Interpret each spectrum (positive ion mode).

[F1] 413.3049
69.070 23
81.070 23 C6H9+
95.086 33 C7H11+
107.086 26 C8H11+
109.101 33 C8H13+
159.117 21 C12H15+
197.133 17 C15H17+
211.149 19 C16H19+
213.164 17 C16H21+
287.201 17
373.197 22
377.285 21 C27H37O+ (2 H2O lost)
395.296 100 C27H39O2+ (H2O lost)
413.307 80 C27H41O3+ (precursor)
ID: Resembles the [M+H-H2O]+ spectrum of 9-acetyl-17-hydroxy-10,14-dimethyl-20-oxahexacyclo[11.9.0.0<2,10>.0<4,9>.0<14, 19>.0<19,21>]docosane (CC(=O)C12CCCCC1CC1C3CC4OC45CC(O)CCC5(C)C3CCC12C, m/z 369.2788); the precursor differs by +C2H4O. Ion formula C27H41O3+. The scaffold is a hypothesis. tR 249 s.

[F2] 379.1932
95.086 15 C7H11+
121.101 19 C9H13+
129.070 100 C10H9+
131.086 24 C10H11+
143.085 30 C11H11+
145.102 17 C11H13+
155.086 16 C12H11+
157.102 23 C12H13+
169.101 63 C13H13+
195.117 15 C15H15+
251.179 49 C19H23+
283.171 22 C19H23O2+ (C2H8O2S lost)
297.186 30 C20H25O2+ (CH6O2S lost)
361.184 51 C21H29O3S+ (H2O lost)
ID: Tentative composition C21H31O4S+. Another ion of the same compound would help confirm this. tR 250 s.

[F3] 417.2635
95.086 18 C7H11+
107.086 43 C8H11+
121.101 18 C9H13+
123.081 18 C8H11O+
135.081 25 C9H11O+
241.122 24 C16H17O2+
255.138 19 C17H19O2+
273.148 30 C17H21O3+
275.163 20
353.248 31 C24H33O2+ (CH2O2 + H2O lost)
363.232 44 C25H31O2+ (3 H2O lost)
381.243 100 C25H33O3+ (2 H2O lost)
399.253 80 C25H35O4+ (H2O lost)
417.265 59 C25H37O5+ (precursor)
ID: The ion is C25H37O5+. Likely class: Prenol lipids. tR 251 s.

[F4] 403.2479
81.070 14 C6H9+
93.070 14 C7H9+
95.086 11 C7H11+
107.086 9 C8H11+
109.101 9 C8H13+
147.117 9 C11H15+
275.165 10 C17H23O3+
277.144 16 C16H21O4+
339.233 10 C23H31O2+ (CH2O2 + H2O lost)
349.217 14 C24H29O2+ (3 H2O lost)
357.243 15 C23H33O3+ (CH2O2 lost)
367.227 27 C24H31O3+ (2 H2O lost)
385.237 43 C24H33O4+ (H2O lost)
403.249 100 C24H35O5+ (precursor)
ID: The ion is C24H35O5+. tR 253 s.

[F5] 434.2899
81.070 9 C6H9+
84.081 13 C5H10N+
95.086 26 C7H11+
107.086 6 C8H11+
109.102 10 C8H13+
112.076 19 C6H10NO+
121.101 16 C9H13+
130.086 34 C6H12NO2+
160.097 12 C7H14NO3+
173.133 6 C13H17+
229.195 22 C17H25+
275.201 9 C18H27O2+
388.287 8
434.290 100 C25H40NO5+ (precursor)
ID: The ion is C25H40NO5+. tR 260 s.

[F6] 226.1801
67.055 10 C5H7+
69.070 20 C5H9+
81.070 35 C6H9+
83.086 24 C6H11+
84.960 20
90.977 32
95.086 32 C7H11+
97.101 12 C7H13+
107.086 11 C8H11+
121.101 9 C9H13+
162.007 10
163.148 33 C12H19+ (CH5NO2 lost)
180.175 63 C12H22N+ (CH2O2 lost)
226.181 100 C13H24NO2+ (precursor)
ID: The ion is C13H24NO2+. tR 261 s.

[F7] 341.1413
93.070 13 C7H9+
95.086 20 C7H11+
99.044 14 C5H7O2+
107.085 13 C8H11+
131.086 12 C10H11+
145.101 14 C11H13+
157.101 13 C12H13+
171.117 15 C13H15+
199.148 26 C15H19+
215.143 18 C15H19O+
227.074 33 C11H15O3S+
243.138 100 C16H19O2+ (CH6O3S lost)
261.148 83 C16H21O3+ (CH4O2S lost)
323.238 35
ID: The ion is C17H25O5S+. Another ion of the same compound would help confirm this. tR 265 s.

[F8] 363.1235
99.044 3 C5H7O2+
111.016 1
121.101 1 C9H13+
133.101 1 C10H13+
149.097 1
165.092 1 C10H13O2+
215.143 3 C15H19O+
242.196 1
243.138 7 C16H19O2+
253.195 1
261.149 11 C16H21O3+
283.130 21 C16H20NaO3+ (CH4O2S lost)
284.134 1
363.124 100 C17H24NaO5S+ (precursor)
ID: C17H24NaO5S+; most likely C17H24O5S as [M+Na]+. No structure assigned. Another ion of the same compound would help confirm this. tR 265 s.

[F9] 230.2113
69.070 59 C5H9+
81.070 70 C6H9+
83.086 39 C6H11+
95.086 100 C7H11+
97.101 64 C7H13+
107.086 39 C8H11+
109.101 49 C8H13+
121.101 64 C9H13+
135.117 38 C10H15+ (C3H13NO2 lost)
147.117 69
159.117 69
173.133 50
177.164 87 C13H21+ (2 H2O + NH3 lost)
195.174 42 C13H23O+ (H2O + NH3 lost)
ID: The ion is C13H28NO2+. tR 266 s.

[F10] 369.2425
81.070 9 C6H9+
107.085 11 C8H11+
119.086 8 C9H11+
157.101 29 C12H13+
159.117 16 C12H15+
183.118 8 C14H15+
197.133 8
209.133 10 C16H17+
243.138 16
251.179 9 C19H23+
333.222 13 C24H29O+ (2 H2O lost)
351.232 56 C24H31O2+ (H2O lost)
352.237 10
369.243 100 C24H33O3+ (precursor)
ID: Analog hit: Muricholic acid | CC(CCC(=O)O)C1CCC2C3C(O)C(O)C4CC(O)CCC4(C)C3CCC12C | [M+H-2H2O]+ | delta -4.0313 | -H4. That gives C24H33O3+. The scaffold is a hypothesis. tR 266 s.

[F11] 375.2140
95.086 3 C7H11+
105.070 3 C8H9+
107.086 4 C8H11+
135.117 3 C10H15+
147.117 7 C11H15+
159.117 3 C12H15+
160.121 4
315.231 4
333.242 11
334.246 4
356.267 14
357.204 23 C20H30NaO4+ (H2O lost)
357.272 4
375.214 100 C20H32NaO5+ (precursor)
ID: C20H32NaO5+; most likely C20H32O5 as [M+Na]+. No structure assigned. tR 272 s.

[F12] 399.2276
83.086 5 C6H11+
107.049 26 C7H7O+
108.081 18 C7H10N+
126.091 7 C7H12NO+
150.091 18 C9H12NO+
168.102 100 C9H14NO2+
180.102 5 C10H14NO2+
214.122 14 C14H16NO+
256.133 4
274.144 52 C16H20NO3+
275.175 19 C16H23N2O2+
293.186 33 C16H25N2O3+
339.207 6 C21H27N2O2+ (C2H4O2 lost)
399.227 12 C23H31N2O4+ (precursor)
ID: C23H31N2O4+; most likely C23H30N2O4 as [M+H]+. No structure assigned. tR 275 s.

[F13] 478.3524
57.034 14 C3H5O+
95.086 14 C7H11+
107.086 12 C8H11+
109.102 10 C8H13+
113.096 45 C7H13O+
121.101 15 C9H13+
135.117 11 C10H15+
147.117 25 C11H15+
177.164 65 C13H21+
225.112 14 C12H17O4+
379.263 61 C26H35O2+ (C2H13NO3 lost)
397.274 87 C26H37O3+ (C2H11NO2 lost)
398.282 11 C26H38O3+•
415.286 100 C26H39O4+ (C2H9NO lost)
ID: C28H48NO5+; most likely C28H44O5 as [M+NH4]+. No structure assigned. tR 283 s.

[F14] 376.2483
100.039 7 C4H6NO2+
107.085 8 C8H11+
109.101 9 C8H13+
145.101 16 C11H13+
147.117 8 C11H15+
171.117 49 C13H15+
230.154 38 C15H20NO+
253.195 65 C19H25+
299.200 19 C20H27O2+ (C2H7NO2 lost)
312.232 69 C21H30NO+ (CH2O2 + H2O lost)
330.242 48 C21H32NO2+ (CH2O2 lost)
340.228 9 C22H30NO2+ (2 H2O lost)
358.238 46 C22H32NO3+ (H2O lost)
376.250 100 C22H34NO4+ (precursor)
ID: C22H34NO4+; most likely C22H33NO4 as [M+H]+. No structure assigned. tR 285 s.

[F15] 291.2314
81.070 35 C6H9+
93.070 30 C7H9+
95.086 46 C7H11+
109.101 29 C8H13+
121.101 32 C9H13+
135.117 75 C10H15+
147.117 24 C11H15+
149.133 100 C11H17+
191.143 26 C13H19O+
203.143 23 C14H19O+ (C5H12O lost)
209.154 24 C13H21O2+ (C6H10 lost)
255.211 48 C19H27+ (2 H2O lost)
273.221 55 C19H29O+ (H2O lost)
291.231 45 C19H31O2+ (precursor)
ID: C19H31O2+; most likely C19H30O2 as [M+H]+. No structure assigned. tR 293 s.
Possible structures for C19H30O2 [M+H]+ (probability): androst-5-en-3beta,17beta-diol, CC12CCC(O)CC1=CCC1C2CCC2(C)C(O)CCC12: 0.11 | none of these: 0.89

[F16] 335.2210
81.070 26 C6H9+
95.086 29 C7H11+
105.070 29 C8H9+
107.086 38 C8H11+
109.101 30 C8H13+
133.101 28 C10H13+
147.117 32 C11H15+
149.097 37 C10H13O+
159.117 34 C12H15+
173.133 37 C13H17+
253.195 24 C19H25+ (CH6O4 lost)
271.205 73 C19H27O+ (CH2O2 + H2O lost)
317.211 100 C20H29O3+ (H2O lost)
335.222 39 C20H31O4+ (precursor)
ID: C20H31O4+; most likely C20H30O4 as [M+H]+. No structure assigned. tR 294 s.
Possible structures for C20H30O4 [M+H]+ (probability): CC1(C(=O)O)CCCC2(C)C3CCC4CC3(CCC12)CC4C(=O)O: 0.07 | C=CC1(C)CC(O)C2(CCC3C(C)(C(=O)O)CCCC3(C)C2=O)C1: 0.07 | none of these: 0.86

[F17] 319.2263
81.070 33 C6H9+
95.086 28 C7H11+
107.086 23 C8H11+
109.101 26 C8H13+
123.117 28 C9H15+
133.101 32 C10H13+
135.117 28 C10H15+
147.117 73 C11H15+
149.133 32 C11H17+
193.122 56 C12H17O2+
255.210 34 C19H27+ (CH2O2 + H2O lost)
273.221 100 C19H29O+ (CH2O2 lost)
301.215 30
319.226 53 C20H31O3+ (precursor)
ID: The ion is C20H31O3+. tR 294 s.

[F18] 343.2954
81.070 5 C6H9+
93.070 3
95.086 17 C7H11+
107.086 3
109.102 11 C8H13+
133.101 3
135.117 4
147.117 4
159.117 4
240.233 100 C15H30NO+
241.236 5
ID: The ion is C19H39N2O3+. Likely class: Carboxylic acids and derivatives. tR 295 s.

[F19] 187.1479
67.055 2 C5H7+
81.070 3 C6H9+
83.086 2 C6H11+
88.022 21
105.035 2
112.978 1
117.070 2 C9H9+ (C5H10 lost)
131.086 9 C10H11+ (C4H8 lost)
145.101 21 C11H13+ (C3H6 lost)
158.109 2
159.081 2
159.117 12 C12H15+ (C2H4 lost)
172.125 11 C13H16+•
187.148 100 C14H19+ (precursor)
ID: The ion is C14H19+. tR 299 s.

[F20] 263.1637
67.055 3
81.070 4 C6H9+
119.086 5 C9H11+
121.101 6 C9H13+
133.102 5 C10H13+
137.096 4
146.060 6
149.096 100 C10H13O+
201.129 4
245.154 14 C16H21O2+ (H2O lost)
263.164 14 C16H23O3+ (precursor)
ID: The ion is C16H23O3+. tR 299 s.

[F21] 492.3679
81.070 15 C6H9+
95.086 14 C7H11+
107.086 36 C8H11+
109.101 15 C8H13+
113.096 55 C7H13O+
121.101 35 C9H13+
147.117 15 C11H15+
177.163 69 C13H21+
239.128 36 C13H19O4+
275.164 15 C17H23O3+
393.280 70 C27H37O2+ (C2H13NO3 lost)
411.290 82 C27H39O3+ (C2H11NO2 lost)
429.299 100 C27H41O4+ (C2H9NO lost)
430.302 11
ID: The ion is C29H50NO5+. tR 300 s.

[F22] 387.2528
81.070 13 C6H9+
95.085 11 C7H11+
121.101 15 C9H13+
133.101 15 C10H13+
145.101 13 C11H13+
147.117 8 C11H15+
159.117 12 C12H15+
173.096 16 C12H13O+
175.112 19 C12H15O+
341.249 13
351.233 26 C24H31O2+ (2 H2O lost)
369.242 100 C24H33O3+ (H2O lost)
370.247 8
387.253 72 C24H35O4+ (precursor)
ID: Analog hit: Muricholic acid | CC(CCC(=O)O)C1CCC2C3C(O)C(O)C4CC(O)CCC4(C)C3CCC12C | [M+H-2H2O]+ | delta +13.9793 | +O -H2. That gives C24H35O4+. The link is tentative. tR 300 s.

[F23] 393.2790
95.086 11 C7H11+
105.070 7 C8H9+
107.086 7 C8H11+
109.101 7 C8H13+
133.101 25 C10H13+
147.117 50 C11H15+
157.102 13 C12H13+
161.132 9 C12H17+
183.117 9 C14H15+
197.133 10 C15H17+
209.133 13 C16H17+
249.163 12 C19H21+
375.265 12
393.277 100 C27H37O2+ (precursor)
ID: Tentative composition C27H37O2+. tR 301 s.

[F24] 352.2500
81.070 11 C6H9+
93.070 8 C7H9+
95.086 20 C7H11+
107.086 9 C8H11+
121.101 12 C9H13+
145.102 9 C11H13+
147.117 15 C11H15+
193.122 12 C12H17O2+
229.968 8
253.195 9 C19H25+ (CH9NO4 lost)
271.171 7
271.206 30 C19H27O+ (CH7NO3 lost)
287.201 7 C19H27O2+ (CH7NO2 lost)
289.216 100 C19H29O2+ (CH5NO2 lost)
ID: C20H34NO4+; most likely C20H30O4 as [M+NH4]+. No structure assigned. tR 302 s.

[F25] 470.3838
81.070 24 C6H9+
95.086 23 C7H11+
107.086 26 C8H11+
109.102 26 C8H13+
119.086 11 C9H11+
121.102 13 C9H13+
135.117 10 C10H15+
145.102 9 C11H13+
159.118 14 C12H15+
363.303 9
381.316 100 C27H41O+ (H11NO4 lost)
382.322 9
399.326 66 C27H43O2+ (H9NO3 lost)
417.334 30
ID: C27H52NO5+; most likely C27H48O5 as [M+NH4]+. No structure assigned. Likely class: Steroids and steroid derivatives. tR 304 s.
Possible structures for C27H48O5 [M+NH4]+ (probability): 5beta-Bufol, CC(CCCC(C)(O)CO)C1CCC2C3C(O)CC4CC(O)CCC4(C)C3CC(O)C12C: 0.09 | 5alpha-cholestan-3beta,6alpha,8beta,15alpha,24S-triol, CC(C)C(O)CCC(C)C1CC(O)C2C1(C)CCC1C3(C)CCC(O)CC3C(O)CC12O: 0.06 | none of these: 0.85

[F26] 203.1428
81.070 34 C6H9+
93.070 27 C7H9+
95.086 63 C7H11+
107.086 59 C8H11+ (C6H8O lost)
109.101 38 C8H13+ (C6H6O lost)
119.086 21 C9H11+ (C5H8O lost)
121.101 46 C9H13+ (C5H6O lost)
133.101 28 C10H13+ (C4H6O lost)
143.086 32 C11H11+ (C3H8O lost)
147.117 65 C11H15+ (C3H4O lost)
159.117 28 C12H15+ (C2H4O lost)
161.133 29 C12H17+ (C2H2O lost)
185.133 50 C14H17+ (H2O lost)
203.143 100 C14H19O+ (precursor)
ID: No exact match. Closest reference: 1-methyl-4-(6-methylhept-5-en-2-yl)-2,3-dioxabicyclo[2.2.2]oct-5-ene, CC(C)=CCCC(C)C12C=CC(C)(CC1)OO2 ([M+H-H2O]+ 219.1743), shifted by -16.0313 (-CH4). That gives C14H19O+. The link is tentative. tR 307 s.

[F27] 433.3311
81.070 26 C6H9+
93.070 21 C7H9+
95.086 24 C7H11+
107.086 21 C8H11+
121.101 29 C9H13+
133.102 20 C10H13+
159.117 53 C12H15+
355.264 58 C24H35O2+ (C3H10O2 lost)
356.267 37
373.274 100 C24H37O3+ (C3H8O lost)
374.278 63
391.286 19 C24H39O4+ (C3H6 lost)
415.323 35 C27H43O3+ (H2O lost)
433.334 32 C27H45O4+ (precursor)
ID: The ion is C27H45O4+. Another ion of the same compound would help confirm this. tR 312 s.

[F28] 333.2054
107.086 16 C8H11+
109.101 12 C8H13+
133.101 8 C10H13+
145.101 14 C11H13+
147.117 15 C11H15+
165.091 29
203.107 20
241.196 15 C18H25+ (C2H4O4 lost)
251.180 9 C19H23+ (CH6O4 lost)
269.190 43 C19H25O+ (CH2O2 + H2O lost)
287.201 60 C19H27O2+ (CH2O2 lost)
297.186 20 C20H25O2+ (2 H2O lost)
315.195 55 C20H27O3+ (H2O lost)
333.206 100 C20H29O4+ (precursor)
ID: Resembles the [M+H]+ spectrum of a known compound (C=CC1(C)CC(O)C2(CCC3C(C)(C(=O)O)CCCC3(C)C2=O)C1, m/z 335.2217); the precursor differs by -H2. So [M+H]+ of C20H28O4. The formula is firmer than the structure. tR 313 s.

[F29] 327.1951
98.984 11
147.116 6 C11H15+
161.133 11 C12H17+
173.096 7 C12H13O+
183.081 9 C13H11O+
187.112 59 C13H15O+
202.084 6
207.117 6 C16H15+
224.121 6
225.128 37 C16H17O+
267.174 100 C19H23O+ (C2H4O2 lost)
268.178 9
309.258 9
327.196 24 C21H27O3+ (precursor)
ID: The ion is C21H27O3+. tR 315 s.
Possible structures (probability): COC(=O)C1(C)CCCC2(C)C1=CC(=O)c1cc(C(C)C)ccc12 as [M+H]+: 0.20 | COC(=O)C1(C)CCCC2(C)c3ccc(C(C)C)cc3C(=O)C(O)C12 as [M+H-H2O]+: 0.13 | none of these: 0.67

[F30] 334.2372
95.086 6 C7H11+
109.101 11 C8H13+
131.086 7 C10H11+
145.101 16 C11H13+
171.117 9 C13H15+
173.133 6 C13H17+
175.112 7 C12H15O+
189.127 79 C13H17O+
238.171 13 C18H22+•
253.195 52 C19H25+ (CH7NO3 lost)
271.206 100 C19H27O+ (CH5NO2 lost)
272.209 7
299.200 44 C20H27O2+ (H2O + NH3 lost)
334.240 21 C20H32NO3+ (precursor)
ID: C20H32NO3+; most likely C20H28O3 as [M+NH4]+. No structure assigned. tR 316 s.
Possible structures for C20H28O3 [M+NH4]+ (probability): CC(C)(O)c1ccc2c(c1)CCC1C(C)(C(=O)O)CCCC21C: 0.18 | Majusanic acid E, CC(CO)c1ccc2c(c1)CCC1C(C)(C(=O)O)CCCC21C: 0.06 | none of these: 0.76

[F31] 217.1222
91.054 7 C7H7+
105.070 8 C8H9+
107.086 7 C8H11+
119.086 8 C9H11+ (C5H6O2 lost)
129.070 9 C10H9+ (C4H8O2 lost)
131.086 9 C10H11+ (C4H6O2 lost)
133.065 36 C9H9O+ (C5H8O lost)
147.117 9 C11H15+ (C3H2O2 lost)
157.101 26 C12H13+ (C2H4O2 lost)
171.117 59 C13H15+ (CH2O2 lost)
181.101 8 C14H13+ (2 H2O lost)
189.128 26 C13H17O+ (CO lost)
199.112 30 C14H15O+ (H2O lost)
217.123 100 C14H17O2+ (precursor)
ID: The ion is C14H17O2+. tR 319 s.

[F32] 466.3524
75.027 6
81.070 8 C6H9+
95.086 8 C7H11+
107.086 9 C8H11+
133.101 8 C10H13+
135.117 6 C10H15+
171.117 8 C13H15+
187.149 6 C14H19+
253.195 26 C19H25+
281.226 10
317.250 6
320.201 6
395.295 100 C27H39O2+ (H9NO3 lost)
413.306 32 C27H41O3+ (2 H2O + NH3 lost)
ID: C27H48NO5+; most likely C27H44O5 as [M+NH4]+. No structure assigned. tR 320 s.
Possible structures for C27H44O5 [M+NH4]+ (probability): CC(=CCCC(C)C1CCC2C3C(O)CC4CC(O)CCC4(C)C3CC(O)C12C)C(=O)O: 0.39 | C=CCC(CC(C)C1CCC2C3C(O)CC4CC(O)CCC4(C)C3CC(O)C12C)C(=O)O: 0.05 | CC(C=CC(C)C1CCC2C1C(O)CC1C2C(O)CC2CC(O)CCC21C)C(C)C(=O)O: 0.04 | none of these: 0.52

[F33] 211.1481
62.082 3
67.980 3
88.953 14
128.951 27
141.070 28 C11H9+ (C5H10 lost)
146.961 16
155.086 100 C12H11+ (C4H8 lost)
169.101 34 C13H13+ (C3H6 lost)
183.117 6 C14H15+ (C2H4 lost)
211.149 90 C16H19+ (precursor)
ID: The ion is C16H19+. tR 323 s.

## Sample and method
Organism: Rattus norvegicus
MS platform: Q Exactive
Preparation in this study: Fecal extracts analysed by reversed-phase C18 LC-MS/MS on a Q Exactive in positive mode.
Sample: setting: normal light-dark cycle; material: feces; treatment: prebiotic diet
Title: ONR Primary - Rat - fecal
Keywords: ONR, Stool, metabolomics, sleep, GNPS
Accession: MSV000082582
